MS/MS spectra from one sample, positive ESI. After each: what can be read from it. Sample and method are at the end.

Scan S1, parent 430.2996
367.304,19.8 366.301,100.0 [C22H40NO3+] 321.302,5.7 320.297,25.2 [C21H38NO+] 168.052,6.0 167.060,6.6 166.055,63.4 [C5H12NO3S+] 149.028,29.2 [C5H9O3S+] 123.081,7.3 [C8H11O+] 102.053,6.9
C23H44NO4S+; most likely C23H43NO4S as [M+H]+. No structure assigned. Estimated probability 0.94. RT 7.6 min.

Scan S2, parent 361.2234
185.083,24.9 [C9H13O4+] 139.004,22.6 129.019,100.0 [C5H5O4+] 111.009,21.9 [C5H3O3+]
[M+H]+ of Tributyl citrate (C18H32O7); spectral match. CCCCOC(=O)CC(O)(CC(=O)OCCCC)C(=O)OCCCC. RT 7.9 min.

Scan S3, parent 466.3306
466.329,7.4 [precursor] 392.293,6.3 [C20H43NO4P+] 313.330,5.8 312.327,23.2 [C20H42NO+] 295.320,22.0 294.317,100.0 [C20H40N+] 165.055,4.2 [C9H9O3+] 155.011,5.8 [C3H8O5P+] 136.077,4.4 [C8H10NO+]
C23H49NO6P+; most likely C23H48NO6P as [M+H]+. No structure assigned. Likely class: Glycerophospholipids. Estimated probability 0.95. RT 7.8 min.
Possible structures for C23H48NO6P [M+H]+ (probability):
CCCCCCCCC=CCCCCCCCCNCCOP(=O)(O)OCC(O)CO (in silico) 0.09
none of these 0.91

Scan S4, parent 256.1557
179.107,20.9 [C11H15O2+] 139.077,19.4 [C8H11O2+] 137.097,100.0 [C9H13O+] 123.081,23.5 [C8H11O+] 111.046,8.9 [C6H7O2+] 109.103,15.8 [C8H13+] 100.077,9.8 [C5H10NO+] 99.046,8.6 [C5H7O2+] 97.066,15.1 [C6H9O+] 95.086,15.2 [C7H11+]
Composition C13H22NO4+; not identified further. Estimated probability 0.97. RT 10.4 min.

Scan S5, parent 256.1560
179.107,13.0 [C11H15O2+] 159.118,13.2 [C12H15+] 139.077,27.9 [C8H11O2+] 137.097,100.0 [C9H13O+] 135.117,12.6 123.083,23.2 121.103,18.0 [C9H13+] 109.103,28.1 [C8H13+] 98.062,13.0 [C5H8NO+] 95.087,18.4 [C7H11+]
Composition C13H22NO4+; not identified further. Estimated probability 0.97. RT 10.0 min.

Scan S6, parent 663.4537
663.456,10.4 [precursor] 608.394,13.7 607.392,35.5 [C38H56O4P+] 552.332,21.0 551.328,67.5 496.270,33.0 495.266,100.0 [C30H40O4P+] 440.209,9.9 439.205,35.1 [C26H32O4P+] 383.142,10.3 [C22H24O4P+]
Neutral formula C42H63O4P ([M+H]+); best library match Tris(2,4-di-tert-butylphenyl)phosphate, SMILES CC(C)(C)c1ccc(OP(=O)(Oc2ccc(C(C)(C)C)cc2C(C)(C)C)Oc2ccc(C(C)(C)C)cc2C(C)(C)C)c(C(C)(C)C)c1. RT 11.5 min.

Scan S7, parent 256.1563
179.106,13.3 139.076,24.0 [C8H11O2+] 138.099,14.1 137.097,100.0 [C9H13O+] 133.103,12.4 [C10H13+] 123.083,21.4 119.088,14.8 [C9H11+] 109.102,13.7 [C8H13+] 95.086,22.6 [C7H11+] 91.058,10.8
Composition C13H22NO4+; not identified further. Estimated probability 0.97. RT 9.9 min.

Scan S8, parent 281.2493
161.134,44.0 147.117,42.7 [C11H15+] 133.102,68.8 [C10H13+] 119.086,46.9 [C9H11+] 109.102,54.9 [C8H13+] 107.086,48.6 [C8H11+] 95.086,100.0 [C7H11+] 93.071,46.5 [C7H9+] 83.087,48.9 [C6H11+] 81.070,45.5 [C6H9+]
Composition C18H33O2+; not identified further. Estimated probability 1.00. RT 8.5 min.

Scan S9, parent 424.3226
378.372,7.7 237.109,10.0 161.134,10.7 [C12H17+] 147.118,7.9 [C11H15+] 133.100,9.0 123.043,13.7 122.068,10.0 121.065,100.0 [C8H9O+] 91.054,7.8 [C7H7+] 85.031,7.1
Composition C28H42NO2+; not identified further. Estimated probability 0.98. RT 8.3 min.

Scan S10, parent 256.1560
179.108,17.3 [C11H15O2+] 139.077,23.2 [C8H11O2+] 138.100,14.7 137.097,100.0 [C9H13O+] 133.102,7.4 [C10H13+] 123.081,20.6 [C8H11O+] 122.072,10.7 109.103,31.9 [C8H13+] 107.086,14.6 [C8H11+] 95.087,14.1 [C7H11+]
Composition C13H22NO4+; not identified further. Estimated probability 0.97. RT 11.1 min.

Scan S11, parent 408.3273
237.112,31.3 145.102,15.0 [C11H13+] 137.096,16.9 [C9H13O+] 133.104,12.3 123.083,13.4 122.098,21.1 [C8H12N+] 121.102,16.3 [C9H13+] 105.071,100.0 [C8H9+] 95.086,25.9 [C7H11+] 93.071,16.7 [C7H9+]
C28H42NO+; most likely C28H41NO as [M+H]+. No structure assigned. Estimated probability 0.94. RT 9.0 min.

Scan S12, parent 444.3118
183.085,7.7 182.082,71.7 [C9H12NO3+] 166.061,11.2 165.056,96.8 [C9H9O3+] 147.044,11.1 [C9H7O2+] 137.081,17.2 136.077,100.0 [C8H10NO+] 123.045,21.5 [C7H7O2+] 119.050,16.8 [C8H7O+] 95.087,5.5 [C7H11+]
FA 18:2 amide of tyrosine, C27H41NO4, [M+H]+ (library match). RT 7.7 min.

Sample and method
Study organism: Homo sapiens
Mass spectrometer: maXis
Preparation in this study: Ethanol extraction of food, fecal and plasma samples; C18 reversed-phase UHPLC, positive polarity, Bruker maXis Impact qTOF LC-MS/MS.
Extract: ethanol
Method: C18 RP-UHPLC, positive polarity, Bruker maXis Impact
Material: pork.salami
Study: CIAO C18-LC-MS/MS Positive Polarity
